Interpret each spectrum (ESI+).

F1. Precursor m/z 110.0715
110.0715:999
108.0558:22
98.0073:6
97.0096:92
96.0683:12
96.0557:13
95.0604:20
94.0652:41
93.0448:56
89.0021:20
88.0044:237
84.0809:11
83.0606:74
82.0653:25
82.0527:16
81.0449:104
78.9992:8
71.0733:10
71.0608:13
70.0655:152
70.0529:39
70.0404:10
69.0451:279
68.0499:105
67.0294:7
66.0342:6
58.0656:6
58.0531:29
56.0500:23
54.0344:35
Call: The ion is C5H8N3+. (p = 1.00). tR 488 s.
Annotated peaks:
- 54.0344 C3H4N+ (loss of C2H4N2)
- 56.0500 C3H6N+ (loss of C2H2N2)
- 68.0499 C4H6N+ (loss of CH2N2)
- 69.0451 C3H5N2+ (loss of C2H3N)
- 70.0655 C4H8N+ (loss of CN2)
- 71.0608 C3H7N2+ (loss of C2HN)
- 81.0449 C4H5N2+ (loss of CH3N)
- 83.0606 C4H7N2+ (loss of HCN)
- 93.0448 C5H5N2+ (loss of NH3)
- 96.0557 C4H6N3+ (loss of CH2)
- 110.0715 C5H8N3+ precursor

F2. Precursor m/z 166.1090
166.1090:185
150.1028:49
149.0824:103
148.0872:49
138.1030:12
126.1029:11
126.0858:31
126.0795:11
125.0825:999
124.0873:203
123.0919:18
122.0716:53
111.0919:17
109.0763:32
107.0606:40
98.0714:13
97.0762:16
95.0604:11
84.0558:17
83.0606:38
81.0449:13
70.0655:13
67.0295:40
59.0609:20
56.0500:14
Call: The ion is C7H12N5+. (p = 1.00). tR 481 s.
Annotated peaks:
- 67.0295 C3H3N2+ (loss of C4H9N3)
- 107.0606 C6H7N2+ (loss of CH5N3)
- 122.0716 C6H8N3+ (loss of CH4N2)
- 124.0873 C6H10N3+ (loss of CH2N2)
- 125.0825 C5H9N4+ (loss of C2H3N)
- 149.0824 C7H9N4+ (loss of NH3)
- 166.1090 C7H12N5+ precursor

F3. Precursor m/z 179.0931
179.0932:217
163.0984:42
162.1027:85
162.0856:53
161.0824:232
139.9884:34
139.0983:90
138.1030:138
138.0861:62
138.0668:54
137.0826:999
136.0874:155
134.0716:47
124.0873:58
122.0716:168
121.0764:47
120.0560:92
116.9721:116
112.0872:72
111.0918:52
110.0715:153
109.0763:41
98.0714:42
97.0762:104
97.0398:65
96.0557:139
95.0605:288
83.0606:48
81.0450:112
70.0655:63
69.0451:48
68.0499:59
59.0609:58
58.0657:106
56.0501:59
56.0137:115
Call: The ion is C8H11N4O+. (p = 0.98). tR 485 s.
Annotated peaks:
- 56.0137 C2H2NO+
- 56.0501 C3H6N+
- 58.0657 C3H8N+
- 59.0609 C2H7N2+
- 68.0499 C4H6N+
- 69.0451 C3H5N2+
- 70.0655 C4H8N+
- 81.0450 C4H5N2+ (loss of C4H6N2O)
- 83.0606 C4H7N2+ (loss of C4H4N2O)
- 95.0605 C5H7N2+ (loss of C3H4N2O)
- 96.0557 C4H6N3+ (loss of C4H5NO)
- 97.0398 C4H5N2O+ (loss of C4H6N2)
- 97.0762 C5H9N2+ (loss of C3H2N2O)
- 98.0714 C4H8N3+ (loss of C4H3NO)
- 109.0763 C6H9N2+ (loss of C2H2N2O)
- 110.0715 C5H8N3+ (loss of C3H3NO)
- 111.0918 C6H11N2+ (loss of C2N2O)
- 112.0872 C5H10N3+ (loss of C3HNO)
- 120.0560 C6H6N3+ (loss of C2H5NO)
- 121.0764 C7H9N2+ (loss of CH2N2O)
- 122.0716 C6H8N3+ (loss of C2H3NO)
- 124.0873 C6H10N3+ (loss of C2HNO)
- 134.0716 C7H8N3+ (loss of CH3NO)
- 136.0874 C7H10N3+ (loss of HNCO)
- 137.0826 C6H9N4+ (loss of C2H2O)
- 138.0668 C6H8N3O+ (loss of C2H3N)
- 161.0824 C8H9N4+ (loss of H2O)
- 179.0932 C8H11N4O+ precursor

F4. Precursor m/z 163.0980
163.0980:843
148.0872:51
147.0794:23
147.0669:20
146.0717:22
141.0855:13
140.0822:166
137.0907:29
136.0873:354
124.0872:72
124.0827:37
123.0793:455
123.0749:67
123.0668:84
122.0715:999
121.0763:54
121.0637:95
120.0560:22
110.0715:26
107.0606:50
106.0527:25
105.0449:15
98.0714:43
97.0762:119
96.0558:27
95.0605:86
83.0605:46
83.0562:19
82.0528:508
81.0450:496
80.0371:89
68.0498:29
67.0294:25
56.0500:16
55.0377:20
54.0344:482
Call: The ion is C8H11N4+. (p = 1.00). tR 482 s.
Annotated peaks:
- 54.0344 C3H4N+
- 81.0450 C4H5N2+ (loss of C4H6N2)
- 83.0605 C4H7N2+ (loss of C4H4N2)
- 95.0605 C5H7N2+ (loss of C3H4N2)
- 97.0762 C5H9N2+ (loss of C3H2N2)
- 98.0714 C4H8N3+ (loss of C4H3N)
- 107.0606 C6H7N2+ (loss of C2H4N2)
- 121.0763 C7H9N2+ (loss of CH2N2)
- 122.0715 C6H8N3+ (loss of C2H3N)
- 123.0668 C5H7N4+ (loss of C3H4)
- 123.0793 C6H9N3+•
- 124.0872 C6H10N3+ (loss of C2HN)
- 136.0873 C7H10N3+ (loss of HCN)
- 163.0980 C8H11N4+ precursor

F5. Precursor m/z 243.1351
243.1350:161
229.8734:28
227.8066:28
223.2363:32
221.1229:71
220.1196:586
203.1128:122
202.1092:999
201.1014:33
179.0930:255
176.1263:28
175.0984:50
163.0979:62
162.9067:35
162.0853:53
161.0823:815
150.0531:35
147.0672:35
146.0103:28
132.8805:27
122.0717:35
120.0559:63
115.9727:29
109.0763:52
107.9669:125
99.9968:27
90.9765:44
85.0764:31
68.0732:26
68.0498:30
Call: The ion is C12H15N6+. Another ion of the same compound would help confirm this. (p = 0.91). tR 480 s.
Annotated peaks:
- 109.0763 C6H9N2+
- 120.0559 C6H6N3+
- 161.0823 C8H9N4+ (loss of C4H6N2)
- 163.0979 C8H11N4+ (loss of C4H4N2)
- 175.0984 C9H11N4+ (loss of C3H4N2)
- 202.1092 C10H12N5+ (loss of C2H3N)
- 243.1350 C12H15N6+ precursor

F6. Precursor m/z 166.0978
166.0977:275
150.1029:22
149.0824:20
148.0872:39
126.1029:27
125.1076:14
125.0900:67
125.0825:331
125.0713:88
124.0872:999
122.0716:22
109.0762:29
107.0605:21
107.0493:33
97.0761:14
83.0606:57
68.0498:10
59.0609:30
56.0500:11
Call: C8H12N3O+; most likely C8H11N3O as [M+H]+. No structure assigned. (p = 0.90). tR 492 s.
Annotated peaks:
- 83.0606 C4H7N2+ (loss of C4H5NO)
- 124.0872 C6H10N3+ (loss of C2H2O)
- 125.0713 C6H9N2O+ (loss of C2H3N)
- 166.0977 C8H12N3O+ precursor
Ranked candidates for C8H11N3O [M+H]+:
- N-(2,5-dimethylpyrimidin-4-yl)acetamide, CC(=O)Nc1nc(C)ncc1C (in silico), p=9%
- CC(=O)Nc1cnc(C)nc1C (in silico), p=4%
- CC(=O)Nc1nc(C)cnc1C (in silico), p=4%
- not listed, p=83%

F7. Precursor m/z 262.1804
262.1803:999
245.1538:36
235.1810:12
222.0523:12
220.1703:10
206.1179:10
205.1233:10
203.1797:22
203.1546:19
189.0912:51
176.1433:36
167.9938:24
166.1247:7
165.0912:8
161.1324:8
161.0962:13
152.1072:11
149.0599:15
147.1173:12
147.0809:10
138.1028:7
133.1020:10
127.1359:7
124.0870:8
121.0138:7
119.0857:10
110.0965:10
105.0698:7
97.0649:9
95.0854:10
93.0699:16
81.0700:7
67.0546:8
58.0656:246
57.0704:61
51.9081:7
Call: The ion is C16H24NO2+. (p = 1.00). tR 493 s.
Annotated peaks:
- 57.0704 C4H9+
- 58.0656 C3H8N+
- 93.0699 C7H9+
- 95.0854 C7H11+
- 119.0857 C9H11+
- 133.1020 C10H13+
- 147.0809 C10H11O+
- 147.1173 C11H15+
- 149.0599 C9H9O2+
- 152.1072 C9H14NO+
- 161.0962 C11H13O+
- 176.1433 C12H18N+ (loss of C4H6O2)
- 189.0912 C12H13O2+ (loss of C4H11N)
- 203.1797 C15H23+ (loss of CHNO2)
- 205.1233 C13H17O2+ (loss of C3H7N)
- 206.1179 C12H16NO2+ (loss of C4H8)
- 245.1538 C16H21O2+ (loss of NH3)
- 262.1803 C16H24NO2+ precursor

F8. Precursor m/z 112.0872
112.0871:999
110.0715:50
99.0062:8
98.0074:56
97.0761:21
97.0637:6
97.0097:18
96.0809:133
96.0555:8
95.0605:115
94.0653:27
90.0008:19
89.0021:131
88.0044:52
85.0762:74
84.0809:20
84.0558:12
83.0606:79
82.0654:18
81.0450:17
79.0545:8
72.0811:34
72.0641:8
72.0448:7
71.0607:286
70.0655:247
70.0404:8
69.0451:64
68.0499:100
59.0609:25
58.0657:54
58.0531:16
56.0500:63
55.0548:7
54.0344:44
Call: The ion is C5H10N3+. (p = 1.00). tR 486 s.
Annotated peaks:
- 54.0344 C3H4N+ (loss of C2H6N2)
- 56.0500 C3H6N+ (loss of C2H4N2)
- 58.0657 C3H8N+ (loss of C2H2N2)
- 59.0609 C2H7N2+ (loss of C3H3N)
- 68.0499 C4H6N+ (loss of CH4N2)
- 69.0451 C3H5N2+ (loss of C2H5N)
- 70.0655 C4H8N+ (loss of CH2N2)
- 71.0607 C3H7N2+ (loss of C2H3N)
- 72.0811 C4H10N+ (loss of CN2)
- 81.0450 C4H5N2+ (loss of CH5N)
- 83.0606 C4H7N2+ (loss of CH3N)
- 84.0558 C3H6N3+ (loss of C2H4)
- 85.0762 C4H9N2+ (loss of HCN)
- 95.0605 C5H7N2+ (loss of NH3)
- 112.0871 C5H10N3+ precursor

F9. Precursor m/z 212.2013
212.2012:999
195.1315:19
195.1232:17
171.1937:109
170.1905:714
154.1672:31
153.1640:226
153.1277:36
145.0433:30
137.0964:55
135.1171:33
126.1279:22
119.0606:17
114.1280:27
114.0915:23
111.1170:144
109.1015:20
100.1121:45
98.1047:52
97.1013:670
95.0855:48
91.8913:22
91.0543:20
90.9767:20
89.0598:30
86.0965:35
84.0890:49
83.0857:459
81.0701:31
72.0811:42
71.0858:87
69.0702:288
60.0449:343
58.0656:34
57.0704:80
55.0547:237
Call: The ion is C13H26NO+. (p = 1.00). tR 493 s.
Annotated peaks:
- 55.0547 C4H7+
- 57.0704 C4H9+
- 58.0656 C3H8N+
- 60.0449 C2H6NO+
- 69.0702 C5H9+
- 71.0858 C5H11+
- 72.0811 C4H10N+
- 81.0701 C6H9+
- 83.0857 C6H11+
- 86.0965 C5H12N+
- 95.0855 C7H11+
- 97.1013 C7H13+
- 100.1121 C6H14N+
- 111.1170 C8H15+
- 135.1171 C10H15+ (loss of C3H11NO)
- 153.1277 C10H17O+ (loss of C3H9N)
- 153.1640 C11H21+ (loss of C2H5NO)
- 170.1905 C11H24N+ (loss of C2H2O)
- 212.2012 C13H26NO+ precursor

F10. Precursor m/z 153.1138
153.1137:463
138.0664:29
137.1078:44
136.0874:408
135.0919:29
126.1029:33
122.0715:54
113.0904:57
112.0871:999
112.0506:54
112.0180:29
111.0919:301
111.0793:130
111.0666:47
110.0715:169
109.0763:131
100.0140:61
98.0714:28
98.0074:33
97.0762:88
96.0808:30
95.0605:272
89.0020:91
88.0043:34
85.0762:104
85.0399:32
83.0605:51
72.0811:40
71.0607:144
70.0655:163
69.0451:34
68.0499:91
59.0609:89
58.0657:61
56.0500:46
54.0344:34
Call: The ion is C7H13N4+. (p = 1.00). tR 486 s.
Annotated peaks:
- 56.0500 C3H6N+ (loss of C4H7N3)
- 58.0657 C3H8N+ (loss of C4H5N3)
- 59.0609 C2H7N2+ (loss of C5H6N2)
- 68.0499 C4H6N+ (loss of C3H7N3)
- 70.0655 C4H8N+ (loss of C3H5N3)
- 71.0607 C3H7N2+ (loss of C4H6N2)
- 72.0811 C4H10N+ (loss of C3H3N3)
- 83.0605 C4H7N2+ (loss of C3H6N2)
- 85.0762 C4H9N2+ (loss of C3H4N2)
- 95.0605 C5H7N2+ (loss of C2H6N2)
- 97.0762 C5H9N2+ (loss of C2H4N2)
- 109.0763 C6H9N2+ (loss of CH4N2)
- 110.0715 C5H8N3+ (loss of C2H5N)
- 111.0666 C4H7N4+ (loss of C3H6)
- 111.0919 C6H11N2+ (loss of CH2N2)
- 112.0871 C5H10N3+ (loss of C2H3N)
- 122.0715 C6H8N3+ (loss of CH5N)
- 136.0874 C7H10N3+ (loss of NH3)
- 153.1137 C7H13N4+ precursor

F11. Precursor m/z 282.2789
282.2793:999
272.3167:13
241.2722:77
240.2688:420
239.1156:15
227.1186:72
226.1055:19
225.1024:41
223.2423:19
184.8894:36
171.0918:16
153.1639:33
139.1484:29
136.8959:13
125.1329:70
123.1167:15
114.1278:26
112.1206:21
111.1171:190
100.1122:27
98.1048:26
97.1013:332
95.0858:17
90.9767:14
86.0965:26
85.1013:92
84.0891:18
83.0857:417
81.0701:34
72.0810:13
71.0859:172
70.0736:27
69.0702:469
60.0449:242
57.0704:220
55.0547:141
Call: The ion is C18H36NO+. (p = 1.00). tR 494 s.
Annotated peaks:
- 55.0547 C4H7+
- 57.0704 C4H9+
- 60.0449 C2H6NO+
- 69.0702 C5H9+
- 71.0859 C5H11+
- 81.0701 C6H9+
- 83.0857 C6H11+
- 85.1013 C6H13+
- 86.0965 C5H12N+
- 97.1013 C7H13+
- 100.1122 C6H14N+
- 111.1171 C8H15+
- 114.1278 C7H16N+
- 125.1329 C9H17+
- 139.1484 C10H19+
- 153.1639 C11H21+
- 223.2423 C16H31+ (loss of C2H5NO)
- 240.2688 C16H34N+ (loss of C2H2O)
- 282.2793 C18H36NO+ precursor
Ranked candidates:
- N-[(E)-hexadec-2-enyl]acetamide, CCCCCCCCCCCCCC=CCNC(C)=O as [M+H]+, p=44%
- N-[(2S,3R)-3-hydroxyhexadecan-2-yl]acetamide, CCCCCCCCCCCCCC(O)C(C)NC(C)=O as [M+H-H2O]+, p=8%
- not listed, p=48%

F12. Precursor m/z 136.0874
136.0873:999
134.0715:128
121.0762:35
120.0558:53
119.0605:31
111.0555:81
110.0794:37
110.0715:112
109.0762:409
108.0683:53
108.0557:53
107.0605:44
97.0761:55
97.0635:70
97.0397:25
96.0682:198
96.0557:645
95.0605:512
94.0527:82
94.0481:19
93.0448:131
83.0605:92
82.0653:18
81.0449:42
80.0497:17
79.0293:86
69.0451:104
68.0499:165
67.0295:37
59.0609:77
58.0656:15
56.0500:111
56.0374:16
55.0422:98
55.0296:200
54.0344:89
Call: The ion is C7H10N3+. (p = 0.94). tR 481 s.
Annotated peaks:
- 54.0344 C3H4N+ (loss of C4H6N2)
- 55.0296 C2H3N2+ (loss of C5H7N)
- 56.0500 C3H6N+ (loss of C4H4N2)
- 59.0609 C2H7N2+ (loss of C5H3N)
- 67.0295 C3H3N2+ (loss of C4H7N)
- 68.0499 C4H6N+ (loss of C3H4N2)
- 69.0451 C3H5N2+ (loss of C4H5N)
- 79.0293 C4H3N2+ (loss of C3H7N)
- 81.0449 C4H5N2+ (loss of C3H5N)
- 83.0605 C4H7N2+ (loss of C3H3N)
- 93.0448 C5H5N2+ (loss of C2H5N)
- 94.0527 C5H6N2+•
- 95.0605 C5H7N2+ (loss of C2H3N)
- 96.0557 C4H6N3+ (loss of C3H4)
- 97.0761 C5H9N2+ (loss of C2HN)
- 107.0605 C6H7N2+ (loss of CH3N)
- 108.0557 C5H6N3+ (loss of C2H4)
- 109.0762 C6H9N2+ (loss of HCN)
- 110.0715 C5H8N3+ (loss of C2H2)
- 119.0605 C7H7N2+ (loss of NH3)
- 120.0558 C6H6N3+ (loss of CH4)
- 136.0873 C7H10N3+ precursor

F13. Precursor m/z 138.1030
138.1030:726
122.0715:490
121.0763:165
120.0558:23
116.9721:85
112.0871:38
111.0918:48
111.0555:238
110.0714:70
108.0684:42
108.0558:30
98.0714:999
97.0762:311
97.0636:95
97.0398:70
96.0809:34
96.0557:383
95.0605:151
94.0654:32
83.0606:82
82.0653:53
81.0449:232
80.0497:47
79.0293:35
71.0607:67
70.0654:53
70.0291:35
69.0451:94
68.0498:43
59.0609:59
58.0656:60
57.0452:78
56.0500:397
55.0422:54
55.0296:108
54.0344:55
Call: The ion is C7H12N3+. (p = 0.96). tR 481 s.
Annotated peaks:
- 54.0344 C3H4N+ (loss of C4H8N2)
- 55.0296 C2H3N2+ (loss of C5H9N)
- 56.0500 C3H6N+ (loss of C4H6N2)
- 57.0452 C2H5N2+ (loss of C5H7N)
- 58.0656 C3H8N+ (loss of C4H4N2)
- 59.0609 C2H7N2+ (loss of C5H5N)
- 68.0498 C4H6N+ (loss of C3H6N2)
- 69.0451 C3H5N2+ (loss of C4H7N)
- 70.0654 C4H8N+ (loss of C3H4N2)
- 71.0607 C3H7N2+ (loss of C4H5N)
- 80.0497 C5H6N+ (loss of C2H6N2)
- 81.0449 C4H5N2+ (loss of C3H7N)
- 82.0653 C5H8N+ (loss of C2H4N2)
- 83.0606 C4H7N2+ (loss of C3H5N)
- 95.0605 C5H7N2+ (loss of C2H5N)
- 96.0557 C4H6N3+ (loss of C3H6)
- 97.0762 C5H9N2+ (loss of C2H3N)
- 98.0714 C4H8N3+ (loss of C3H4)
- 110.0714 C5H8N3+ (loss of C2H4)
- 111.0918 C6H11N2+ (loss of HCN)
- 121.0763 C7H9N2+ (loss of NH3)
- 122.0715 C6H8N3+ (loss of CH4)
- 138.1030 C7H12N3+ precursor

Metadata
Sample origin: Homo sapiens
Acquired on: Q Exactive
This injection: material: serum
Data set: U19 T1000 Serum Untargeted Metabolomics
Repository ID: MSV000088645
